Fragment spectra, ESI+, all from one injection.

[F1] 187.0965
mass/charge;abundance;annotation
81.0702;4;C6H9+
83.0494;14;C5H7O+
89.0235;5;C3H5O3+ (loss of C6H10O)
99.0805;10;C6H11O+ (loss of C3H4O3)
101.0599;7;C5H9O2+ (loss of C4H6O2)
103.0391;5;C4H7O3+ (loss of C5H8O)
109.0648;6;C7H9O+ (loss of C2H6O3)
111.0442;27;C6H7O2+ (loss of C3H8O2)
115.0755;8;C6H11O2+ (loss of C3H4O2)
123.1169;6;
127.0755;10;C7H11O2+ (loss of C2H4O2)
129.0547;13;C6H9O3+ (loss of C3H6O)
137.0598;7;C8H9O2+ (loss of CH6O2)
155.0704;100;C8H11O3+ (loss of CH4O)
187.0968;62;C9H15O4+ precursor
Result: Composition C9H15O4+; not identified further. (p = 0.99). Retention time: 5.0 min.

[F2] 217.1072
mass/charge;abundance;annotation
83.0493;16;C5H7O+
89.0598;8;C4H9O2+
101.0598;14;C5H9O2+
111.0441;58;C6H7O2+
127.0754;5;C7H11O2+ (loss of C3H6O3)
129.0546;21;C6H9O3+ (loss of C4H8O2)
155.0703;100;C8H11O3+ (loss of C2H6O2)
173.0809;89;C8H13O4+ (loss of C2H4O)
199.0965;11;C10H15O4+ (loss of H2O)
217.1072;72;C10H17O5+ precursor
Result: Composition C10H17O5+; not identified further. May be an in-source fragment. (p = 0.99). Retention time: 5.0 min.

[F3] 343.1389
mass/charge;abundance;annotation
89.0598;27;C4H9O2+
111.0440;11;C6H7O2+
149.0234;100;C8H5O3+
159.0805;13;C11H11O+
161.0961;11;C11H13O+
173.0956;11;C12H13O+
177.0914;10;C11H13O2+
187.0756;11;C12H11O2+
205.0857;13;C12H13O3+
219.1021;13;C13H15O3+
247.0960;19;C14H15O4+ (loss of C2H8O4)
261.1126;13;C15H17O4+ (loss of CH6O4)
265.1059;12;
266.1086;11;
275.0915;11;C15H15O5+ (loss of CH8O3)
279.1232;16;C15H19O5+ (loss of CH2O2 + H2O)
280.1235;10;
307.1173;12;C16H19O6+ (loss of 2 H2O)
308.1199;16;
308.1570;12;
325.1292;10;C16H21O7+ (loss of H2O)
326.1299;20;
Result: C16H23O8+; most likely C16H22O8 as [M+H]+. No structure assigned. (p = 0.95). Retention time: 5.0 min.

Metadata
Source given for the study: environmental samples
Acquired on: Q Exactive
Study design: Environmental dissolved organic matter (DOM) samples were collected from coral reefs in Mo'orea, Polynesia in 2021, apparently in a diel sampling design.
Material: reef water dissolved organic matter
Setting: coral reef
Project: Moorea2021 Diel PearlJam Recharge
MassIVE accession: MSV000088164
